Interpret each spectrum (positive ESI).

{"title": "F1", "precursor": 194.1177, "charge": "1+", "peak_list": {"58.0656": [14, "C3H8N+"], "82.9334": 3, "89.0598": 5, "107.0493": 2, "109.9588": 4, "135.0442": [48, "C8H7O2+"], "136.0479": 2, "138.0663": 18, "141.9709": 5, "142.9779": 6, "153.0272": 2, "170.9733": 14, "171.0381": 2, "188.9247": 3, "194.1177": [100, "C11H16NO2+ precursor"]}}
Assignment: Ion formula C11H16NO2+; adduct and structure open. Confidence 0.99. It comes off at 0.1 min.
Structure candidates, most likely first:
4-[2-(methylamino)propyl]benzoic acid, CNC(C)Cc1ccc(C(=O)O)cc1 as [M+H]+ 0.06
3,4-Methylenedioxy-N-methylamphetamine (MDMA), CNC(C)Cc1ccc2c(c1)OCO2 as [M+H]+ 0.06
(4-carboxyphenyl)methyl-trimethylazanium, C[N+](C)(C)Cc1ccc(C(=O)O)cc1 as [M]+ 0.05
not listed 0.83

{"title": "F2", "precursor": 222.1127, "charge": "1+", "peak_list": {"57.0704": [3, "C4H9+"], "58.0656": [46, "C3H8N+"], "59.0735": 6, "91.0545": [11, "C7H7+"], "109.1010": [2, "C8H13+"], "119.0493": [48, "C8H7O+"], "135.0442": [16, "C8H7O2+"], "153.0908": [2, "C9H13O2+"], "153.9800": 3, "163.0391": [16, "C9H7O3+"], "165.0909": [2, "C10H13O2+"], "175.9620": 2, "176.9808": 3, "178.1229": [45, "C11H16NO+"], "179.1259": 3, "193.1584": 3, "199.9966": 5, "222.1127": [100, "C12H16NO3+ precursor"]}}
Assignment: Ion formula C12H16NO3+; adduct and structure open. Confidence 1.00. It comes off at 0.1 min.
Structure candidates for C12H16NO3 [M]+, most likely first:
C[N+](C)(C)CC(=O)c1ccc(C(=O)O)cc1 (in silico) 0.09
C[N+](C)(C)C(C(=O)O)C(=O)c1ccccc1 (in silico) 0.07
not listed 0.84

{"title": "F3", "precursor": 188.1758, "charge": "1+", "peak_list": {"58.0656": [2, "C3H8N+"], "72.0811": [100, "C4H10N+ (*CCCCN)"], "73.0845": 2, "100.0757": [86, "C5H10NO+ (*CCCNC(C)=O)"], "101.0790": 2, "112.8959": 3, "114.0913": [5, "C6H12NO+"], "114.8932": 3, "117.1023": [15, "C5H13N2O+ (*NCCCNC(C)=O)"], "171.1493": [43, "C9H19N2O+"], "172.1533": 3, "188.1758": [35, "C9H22N3O+ precursor"]}}
Assignment: Putatively N1-Acetylspermidine (C9H21N3O, [M+H]+): C(CCNC(C)=O)NCCCCN. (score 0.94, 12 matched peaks). It comes off at 0.3 min.

{"title": "F4", "precursor": 146.1653, "charge": "1+", "peak_list": {"58.0656": [5, "C3H8N+"], "72.0811": [100, "C4H10N+ (*CCCCN)"], "73.0844": 3, "75.0919": [8, "C3H11N2+"], "84.0809": 4, "86.0965": 17, "112.1121": 27, "128.1070": 2, "129.1386": [16, "C7H17N2+"], "146.1653": [15, "C7H20N3+ precursor"]}}
Assignment: [M+H]+ of spermidine (C7H19N3); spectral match. NCCCCNCCCN. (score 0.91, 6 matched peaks). It comes off at 0.8 min.

{"title": "F5", "precursor": 205.0972, "charge": "1+", "peak_list": {"118.0650": [8, "C8H8N+"], "132.0807": [4, "C9H10N+"], "144.0808": [12, "C10H10N+"], "146.0600": [75, "C9H8NO+"], "147.0634": 4, "159.0917": [8, "C10H11N2+"], "170.0600": [4, "C11H8NO+"], "188.0706": [100, "C11H10NO2+"], "189.0739": 7}}
Assignment: [M+H]+ of Tryptophan (C11H12N2O2); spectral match. NC(Cc1c[nH]c2ccccc12)C(=O)O The isomer O=C(O)CNCc1c[nH]c2ccccc12 fits about as well. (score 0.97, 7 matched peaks). It comes off at 0.9 min.

{"title": "F6", "precursor": 436.3422, "charge": "1+", "peak_list": {"57.0704": [9, "C4H9+"], "60.0562": 2, "70.0654": 11, "71.0858": [19, "C5H11+"], "72.0812": 7, "84.0443": 2, "84.0808": 10, "86.0966": 8, "89.0597": 3, "129.1025": 6, "133.0858": 2, "149.0234": [100, "C8H5O3+"], "150.0276": 2, "153.0212": 2, "167.0339": [19, "C8H7O4+"], "191.0709": [7, "C11H11O3+"]}}
Assignment: Likely formula C26H42O4 ([M+NH4]+, ion C26H46NO4+). Confidence 0.98. It comes off at 1.1 min.

{"title": "F7", "precursor": 146.1652, "charge": "1+", "peak_list": {"58.0656": [5, "C3H8N+"], "72.0810": [100, "C4H10N+ (*CCCCN)"], "73.0843": 2, "75.0919": [8, "C3H11N2+"], "84.0808": 4, "86.0965": 2, "112.1120": 28, "119.0621": 4, "122.0192": 6, "123.9644": 4, "124.0148": 3, "129.1386": [17, "C7H17N2+"], "146.1652": [16, "C7H20N3+ precursor"]}}
Assignment: [M+H]+ of spermidine (C7H19N3); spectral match. NCCCCNCCCN. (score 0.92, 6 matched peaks). It comes off at 1.3 min.

{"title": "F8", "precursor": 316.2228, "charge": "1+", "peak_list": {"70.0654": 3, "72.0811": 2, "84.0808": 3, "86.0965": [100, "C5H12N+"], "87.0998": 3, "116.0706": [13, "C5H10NO2+"], "129.1022": 3, "173.1285": [8, "C8H17N2O2+"], "199.1804": [34, "C11H23N2O+"], "200.1837": 3, "203.1391": [11, "C9H19N2O3+"], "227.1755": [15, "C12H23N2O2+"]}}
Assignment: Likely formula C15H29N3O4 ([M+H]+, ion C15H30N3O4+). Confidence 0.98. It comes off at 1.6 min.

{"title": "F9", "precursor": 231.1127, "charge": "1+", "peak_list": {"74.0239": [6, "C2H4NO2+"], "102.0549": [2, "C4H8NO2+"], "130.0651": [16, "C9H8N+ indolylmethyl (quinolinium)"], "143.0729": 2, "144.0808": [7, "C10H10N+"], "146.0600": [11, "C9H8NO+"], "154.0651": [6, "C11H8N+"], "157.0887": 3, "158.0965": [100, "C11H12N+"], "159.1004": 5, "168.0808": [18, "C12H10N+"], "170.0965": [2, "C12H12N+"], "188.0706": [29, "C11H10NO2+"], "196.0755": [2, "C13H10NO+"], "214.0863": [29, "C13H12NO2+"], "231.1128": [16, "C13H15N2O2+ precursor"]}}
Assignment: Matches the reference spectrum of Tetrahydroharman-3-carboxylic acid. Formula C13H14N2O2, ion [M+H]+, structure C1(C)NC(C(=O)O)Cc2c1[nH]c1ccccc21. It comes off at 1.8 min.

{"title": "F10", "precursor": 178.1226, "charge": "1+", "peak_list": {"58.0656": [20, "C3H8N+"], "59.0734": 2, "84.0808": 1, "86.0965": 2, "88.0217": 1, "91.0542": [12, "C7H7+"], "118.0862": 13, "119.0492": [46, "C8H7O+"], "119.0900": 2, "120.0525": 2, "129.1023": 2, "155.9749": 2, "178.1227": [100, "C11H16NO+ precursor"]}}
Assignment: Ion formula C11H16NO+; adduct and structure open. Confidence 1.00. It comes off at 1.8 min.
Structure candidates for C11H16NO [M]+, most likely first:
(3-formylphenyl)methyl-trimethylazanium, C[N+](C)(C)Cc1cccc(C=O)c1 0.34
(2-formylphenyl)methyl-trimethylazanium, C[N+](C)(C)Cc1ccccc1C=O 0.27
trimethyl(phenacyl)azanium, C[N+](C)(C)CC(=O)c1ccccc1 0.16
(4-formylphenyl)methyl-trimethylazanium, C[N+](C)(C)Cc1ccc(C=O)cc1 0.04
not listed 0.19

{"title": "F11", "precursor": 188.1282, "charge": "1+", "peak_list": {"69.0703": [5, "C5H9+"], "72.0810": [4, "C4H10N+"], "83.0856": [6, "C6H11+"], "95.0854": [8, "C7H11+"], "96.0444": [5, "C5H6NO+"], "96.0807": [6, "C6H10N+"], "97.0646": [4, "C6H9O+"], "110.0600": [15, "C6H8NO+"], "110.0964": [45, "C7H12N+"], "137.9870": 4, "138.0913": [100, "C8H12NO+"], "139.0947": 5, "140.1070": [14, "C8H14NO+"], "142.0656": 6, "156.1020": [53, "C8H14NO2+"], "165.9824": 7, "170.0603": 6, "170.1175": [61, "C9H16NO2+"]}}
Assignment: Likely formula C9H17NO3 ([M+H]+, ion C9H18NO3+). Confidence 0.99. It comes off at 2.1 min.

{"title": "F12", "precursor": 231.1127, "charge": "1+", "peak_list": {"72.0811": 2, "74.0239": [6, "C2H4NO2+"], "84.0809": 5, "86.0965": 7, "130.0651": [17, "C9H8N+ indolylmethyl (quinolinium)"], "144.0808": [6, "C10H10N+"], "146.0599": [11, "C9H8NO+"], "154.0652": [6, "C11H8N+"], "157.0887": 2, "158.0965": [100, "C11H12N+"], "159.1005": 5, "168.0808": [17, "C12H10N+"], "188.0706": [32, "C11H10NO2+"], "214.0862": [31, "C13H12NO2+"], "215.0895": 2, "231.1127": [17, "C13H15N2O2+ precursor"]}}
Assignment: [M+H]+, C13H14N2O2, C1c2c([nH]c3ccccc23)C(C)NC1C(=O)O, Tetrahydroharman-3-carboxylic acid [level 2]. It comes off at 2.2 min.

{"title": "F13", "precursor": 344.2280, "charge": "1+", "peak_list": {"87.0441": 2, "89.0597": [100, "C4H9O2+ (*CCOCCO)"], "133.0859": [66, "C6H13O3+ (*CCOCCOCCO)"], "177.1121": [15, "C8H17O4+ (*CCOCCOCCOCCO)"], "221.1383": 2, "239.1488": 3, "283.1746": 3, "327.2010": [29, "C14H31O8+"], "328.2037": 2}}
Assignment: C14H30O8, seen as [M+NH4]+; assigned to heptaethylene glycol, OCCOCCOCCOCCOCCOCCOCCO. Class: Organooxygen compounds. Confidence 0.96. It comes off at 2.2 min.
Structure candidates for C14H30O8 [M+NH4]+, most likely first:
heptaethylene glycol, OCCOCCOCCOCCOCCOCCOCCO 0.96
not listed 0.04

{"title": "F14", "precursor": 178.1226, "charge": "1+", "peak_list": {"58.0656": [19, "C3H8N+"], "59.0734": 1, "73.0287": 1, "88.0214": 1, "91.0542": [11, "C7H7+"], "118.0862": 6, "119.0491": [44, "C8H7O+"], "120.0524": 3, "155.9748": 2, "178.1226": [100, "C11H16NO+ precursor"]}}
Assignment: Ion formula C11H16NO+; adduct and structure open. Confidence 1.00. It comes off at 2.4 min.
Structure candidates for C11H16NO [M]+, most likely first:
(3-formylphenyl)methyl-trimethylazanium, C[N+](C)(C)Cc1cccc(C=O)c1 0.34
(2-formylphenyl)methyl-trimethylazanium, C[N+](C)(C)Cc1ccccc1C=O 0.27
trimethyl(phenacyl)azanium, C[N+](C)(C)CC(=O)c1ccccc1 0.16
(4-formylphenyl)methyl-trimethylazanium, C[N+](C)(C)Cc1ccc(C=O)cc1 0.04
not listed 0.19

{"title": "F15", "precursor": 388.2540, "charge": "1+", "peak_list": {"87.0441": 4, "89.0597": [100, "C4H9O2+ (*CCOCCO)"], "90.0630": 2, "133.0859": [60, "C6H13O3+ (*CCOCCOCCO)"], "134.0892": 2, "177.1121": [17, "C8H17O4+ (*CCOCCOCCOCCO)"], "221.1384": 2, "283.1748": 2, "327.2011": 2, "371.2276": [19, "C16H35O9+"]}}
Assignment: C16H34O9, seen as [M+NH4]+; assigned to Octaethylene glycol, OCCOCCOCCOCCOCCOCCOCCOCCO. Class: Organooxygen compounds. Confidence 0.90. It comes off at 2.5 min.
Structure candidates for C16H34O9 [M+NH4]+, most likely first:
Octaethylene glycol, OCCOCCOCCOCCOCCOCCOCCOCCO 0.90
not listed 0.10

{"title": "F16", "precursor": 188.1282, "charge": "1+", "peak_list": {"55.0547": 2, "69.0703": 4, "82.0652": 4, "83.0856": [4, "C6H11+"], "93.0699": 3, "95.0855": [7, "C7H11+"], "96.0445": 4, "96.0808": [5, "C6H10N+"], "97.0647": 3, "110.0600": [9, "C6H8NO+"], "110.0964": [45, "C7H12N+"], "138.0914": [100, "C8H12NO+"], "139.0946": 5, "140.1070": [15, "C8H14NO+"], "156.1020": [41, "C8H14NO2+"], "165.9822": 2, "170.1176": [54, "C9H16NO2+"], "171.1210": 3}}
Assignment: Likely formula C9H17NO3 ([M+H]+, ion C9H18NO3+). Confidence 0.99. It comes off at 2.5 min.

{"title": "F17", "precursor": 316.2228, "charge": "1+", "peak_list": {"69.0702": 2, "70.0654": [4, "C4H8N+"], "72.0811": 3, "84.0809": [5, "C5H10N+"], "86.0965": [87, "C5H12N+"], "87.0997": 3, "120.0808": 3, "129.1022": [6, "C6H13N2O+"], "132.1019": [6, "C6H14NO2+"], "157.1337": [100, "C8H17N2O+"], "158.1377": 3, "185.1285": [28, "C9H17N2O2+"]}}
Assignment: Likely formula C15H29N3O4 ([M+H]+, ion C15H30N3O4+). Confidence 1.00. It comes off at 2.6 min.
Structure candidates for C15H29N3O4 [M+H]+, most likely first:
Ala-Ile-Ile, CCC(C)C(NC(=O)C(NC(=O)C(C)N)C(C)CC)C(=O)O 0.08
Ala-Ile-Leu, CCC(C)C(NC(=O)C(C)N)C(=O)NC(CC(C)C)C(=O)O 0.06
Ala-Leu-Ile, CCC(C)C(NC(=O)C(CC(C)C)NC(=O)C(C)N)C(=O)O 0.05
Ala-Leu-Leu, CC(C)CC(NC(=O)C(CC(C)C)NC(=O)C(C)N)C(=O)O 0.03
not listed 0.78

{"title": "F18", "precursor": 520.3320, "charge": "1+", "peak_list": {"87.0441": [8, "C4H7O2+"], "89.0597": [100, "C4H9O2+ (*CCOCCO)"], "131.0702": [3, "C6H11O3+"], "133.0858": [61, "C6H13O3+ (*CCOCCOCCO)"], "177.1121": [16, "C8H17O4+ (*CCOCCOCCOCCO)"], "221.1385": [2, "C10H21O5+ (*CCOCCOCCOCCOCCO)"], "503.3058": [5, "C22H47O12+"]}}
Assignment: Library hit: undecaethylene glycol; C22H46O12; [M+NH4]+; OCCOCCOCCOCCOCCOCCOCCOCCOCCOCCOCCO. It comes off at 2.9 min.

{"title": "F19", "precursor": 194.1175, "charge": "1+", "peak_list": {"58.0656": 3, "89.0599": 2, "108.0808": [14, "C7H10N+"], "119.0854": 3, "120.0808": [23, "C8H10N+"], "134.0964": [4, "C9H12N+"], "135.0440": [11, "C8H7O2+"], "136.1121": [92, "C9H14N+"], "137.1156": 4, "138.0662": 10, "146.0964": [4, "C10H12N+"], "147.0679": [10, "C9H9NO+•"], "148.0757": [61, "C9H10NO+"], "148.1120": [12, "C10H14N+"], "149.0792": 3, "170.9728": 2, "176.1071": [14, "C11H14NO+"], "194.1176": [100, "C11H16NO2+ precursor"]}}
Assignment: Ion formula C11H16NO2+; adduct and structure open. Confidence 1.00. It comes off at 3.0 min.

{"title": "F20", "precursor": 564.3589, "charge": "1+", "peak_list": {"73.0650": [2, "C4H9O+"], "87.0441": [11, "C4H7O2+"], "89.0597": [100, "C4H9O2+ (*CCOCCO)"], "90.0630": 2, "131.0703": [3, "C6H11O3+"], "133.0859": [58, "C6H13O3+ (*CCOCCOCCO)"], "177.1121": [15, "C8H17O4+ (*CCOCCOCCOCCO)"], "221.1385": [2, "C10H21O5+ (*CCOCCOCCOCCOCCO)"], "547.3328": [3, "C24H51O13+"]}}
Assignment: C24H50O13, seen as [M+NH4]+. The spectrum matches dodecaethylene glycol, C(CO)OCCOCCOCCOCCOCCOCCOCCOCCOCCOCCOCCO (MSI level 2). It comes off at 3.0 min.

{"title": "F21", "precursor": 608.3848, "charge": "1+", "peak_list": {"87.0441": [12, "C4H7O2+"], "89.0597": [100, "C4H9O2+"], "90.0630": 2, "131.0702": 4, "133.0859": [59, "C6H13O3+"], "134.0891": 2, "175.0965": 3, "177.1120": [16, "C8H17O4+"], "221.1384": [2, "C10H21O5+"]}}
Assignment: Tentative: HO-PEG13-OH (C26H54O14, [M+NH4]+), OCCOCCOCCOCCOCCOCCOCCOCCOCCOCCOCCOCCOCCO, or a close isomer. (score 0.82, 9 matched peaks). It comes off at 3.1 min.

{"title": "F22", "precursor": 652.4109, "charge": "1+", "peak_list": {"73.0650": [2, "C4H9O+"], "87.0441": [15, "C4H7O2+"], "89.0597": [100, "C4H9O2+"], "90.0630": 2, "131.0704": [4, "C6H11O3+"], "133.0859": [57, "C6H13O3+"], "175.0964": [2, "C8H15O4+"], "177.1121": [14, "C8H17O4+"], "221.1386": [2, "C10H21O5+"]}}
Assignment: Formula C28H58O15, ion [M+NH4]+. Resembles HO-PEG14-OH (OCCOCCOCCOCCOCCOCCOCCOCCOCCOCCOCCOCCOCCOCCO) but not peak for peak; possibly an isomer. It comes off at 3.2 min.

{"title": "F23", "precursor": 311.0795, "charge": "1+", "peak_list": {"92.0494": [20, "C6H6N+"], "108.0443": [31, "C6H6NO+"], "110.0600": [2, "C6H8NO+"], "127.0501": [2, "C5H7N2O2+"], "154.0612": [3, "C6H8N3O2+"], "155.0688": 5, "156.0113": [63, "C6H6NO2S+"], "156.0768": [71, "C6H10N3O2+"], "157.0149": 2, "157.0807": 2, "173.0583": 3, "218.0231": [12, "C6H8N3O4S+"], "230.0799": 3, "245.1030": [19, "C12H13N4O2+"], "311.0801": [100, "C12H15N4O4S+ precursor"]}}
Assignment: [M+H]+, C12H14N4O4S, c1(N)ccc(S(=O)(=O)Nc2cc(OC)nc(OC)n2)cc1, Sulfadimethoxine [level 2] The isomer Sulfadoxine (COc1ncnc(NS(=O)(=O)c2ccc(N)cc2)c1OC) fits about as well. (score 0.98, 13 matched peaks). It comes off at 3.6 min.

{"title": "F24", "precursor": 436.3419, "charge": "1+", "peak_list": {"55.9456": 4, "57.0703": [6, "C4H9+"], "60.0560": 8, "70.0653": 9, "71.0857": [12, "C5H11+"], "72.0811": 8, "83.0852": [6, "C6H11+"], "84.0808": 9, "86.0965": 22, "89.0599": 10, "109.1010": [6, "C8H13+"], "126.0915": 6, "143.0298": 5, "149.0232": [100, "C8H5O3+"], "155.0703": [6, "C8H11O3+"], "167.0339": [24, "C8H7O4+"], "261.9523": 6, "363.2614": 5}}
Assignment: Ion formula C26H46NO4+; adduct and structure open. Confidence 1.00. It comes off at 4.2 min.

{"title": "F25", "precursor": 244.1903, "charge": "1+", "peak_list": {"67.0545": 3, "69.0702": 3, "81.0700": [8, "C6H9+"], "83.0856": [8, "C6H11+"], "93.0698": 3, "95.0855": [8, "C7H11+"], "97.1011": [5, "C7H13+"], "107.0856": [6, "C8H11+"], "111.0804": 3, "121.1010": [6, "C9H13+"], "163.1481": [14, "C12H19+"], "173.1324": 4, "180.1746": [29, "C12H22N+"], "181.1585": [5, "C12H21O+"], "198.1851": [5, "C12H24NO+"], "208.1696": [5, "C13H22NO+"], "226.1802": [100, "C13H24NO2+"], "227.1836": 6}}
Assignment: Likely formula C13H25NO3 ([M+H]+, ion C13H26NO3+). Confidence 0.99. It comes off at 4.4 min.
Structure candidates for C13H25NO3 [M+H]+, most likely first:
13-amino-13-oxotridecanoic acid, NC(=O)CCCCCCCCCCCC(=O)O (in silico) 0.21
not listed 0.79

{"title": "F26", "precursor": 171.1490, "charge": "1+", "peak_list": {"55.0547": [10, "C4H7+"], "57.0703": [6, "C4H9+"], "60.0448": [10, "C2H6NO+"], "72.0446": [48, "C3H6NO+"], "83.0856": [14, "C6H11+"], "88.9526": 33, "89.0710": [80, "C3H9N2O+"], "89.9398": 5, "93.0698": [5, "C7H9+"], "97.0075": 5, "106.9632": 8, "107.0854": [7, "C8H11+"], "107.9507": 9, "125.9611": 10, "130.9664": 19, "148.0182": 10, "148.9770": 49, "171.1492": [100, "C9H19N2O+ precursor"]}}
Assignment: Ion formula C9H19N2O+; adduct and structure open. Confidence 0.96. It comes off at 4.6 min.
Structure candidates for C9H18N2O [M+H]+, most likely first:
3-Cyclohexyl-1,1-dimethylurea, CN(C)C(=O)NC1CCCCC1 0.37
not listed 0.63

{"title": "F27", "precursor": 258.2788, "charge": "1+", "peak_list": {"55.0547": [10, "C4H7+"], "57.0703": [8, "C4H9+"], "60.0449": [5, "C2H6NO+"], "69.0702": [19, "C5H9+"], "71.0858": [4, "C5H11+"], "83.0856": [15, "C6H11+"], "97.1012": [15, "C7H13+"], "111.1166": 4, "240.2685": [100, "C16H34N+"], "241.2714": 10, "258.2787": [39, "C16H36NO+ precursor"]}}
Assignment: Likely formula C16H35NO ([M+H]+, ion C16H36NO+). Confidence 0.99. It comes off at 4.8 min.
Structure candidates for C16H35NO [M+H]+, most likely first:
1-aminohexadecan-2-ol, CCCCCCCCCCCCCCC(O)CN 0.22
CCCCCCCCCCCCC(O)CCCN (in silico) 0.03
not listed 0.75

{"title": "F28", "precursor": 371.2578, "charge": "1+", "peak_list": {"81.0699": [13, "C6H9+"], "95.0854": [7, "C7H11+"], "105.0699": [6, "C8H9+"], "107.0854": [14, "C8H11+"], "123.0804": [6, "C8H11O+"], "145.1012": [19, "C11H13+"], "147.1169": [12, "C11H15+"], "157.1013": [19, "C12H13+"], "159.1169": [15, "C12H15+"], "197.1321": [12, "C15H17+"], "211.1478": [20, "C16H19+"], "225.1632": [6, "C17H21+"], "243.1382": [6, "C16H19O2+"], "311.1985": 13, "335.2352": 18, "353.2476": [100, "C24H33O2+"], "354.2512": 15, "371.2581": [88, "C24H35O3+ precursor"]}}
Assignment: Ion formula C24H35O3+; adduct and structure open. Class: Steroids and steroid derivatives. Confidence 1.00. It comes off at 4.8 min.

{"title": "F29", "precursor": 558.4213, "charge": "1+", "peak_list": {"57.0339": [6, "C3H5O+"], "59.0496": [100, "C3H7O+"], "89.0597": 3, "99.0806": 2, "115.0752": [4, "C6H11O2+"], "117.0910": [41, "C6H13O2+"], "142.9386": 3, "175.1331": [13, "C9H19O3+"], "233.1746": [5, "C12H25O4+"], "447.3474": 2}}
Assignment: C27H56O10, seen as [M+NH4]+; assigned to PPG (9), CC(O)COC(C)COC(C)COC(C)COC(C)COC(C)COC(C)COC(C)COC(C)CO. Confidence 0.97. It comes off at 4.9 min.
Structure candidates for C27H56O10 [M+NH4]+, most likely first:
PPG (9), CC(O)COC(C)COC(C)COC(C)COC(C)COC(C)COC(C)COC(C)COC(C)CO 0.97
not listed 0.03

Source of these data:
Organism: Homo sapiens
MS platform: Q Exactive
Study design: Human stool samples were stored either dry or in buffer to optimise fecal metabolomics sample handling. Paired samples from the same specimens were compared between the two storage conditions, alongside blanks, washes and standard mixes.
Preparation in this study: Fecal samples (200 mg in 1 ml) extracted and analysed by C18 reversed-phase UHPLC on a Thermo Q Exactive in positive mode.
Sample: treatment: stored in buffer; method: C18 RP UHPLC positive, Q Exactive; material: stool
Dataset: Neurogerm Core buffer-stored samples.
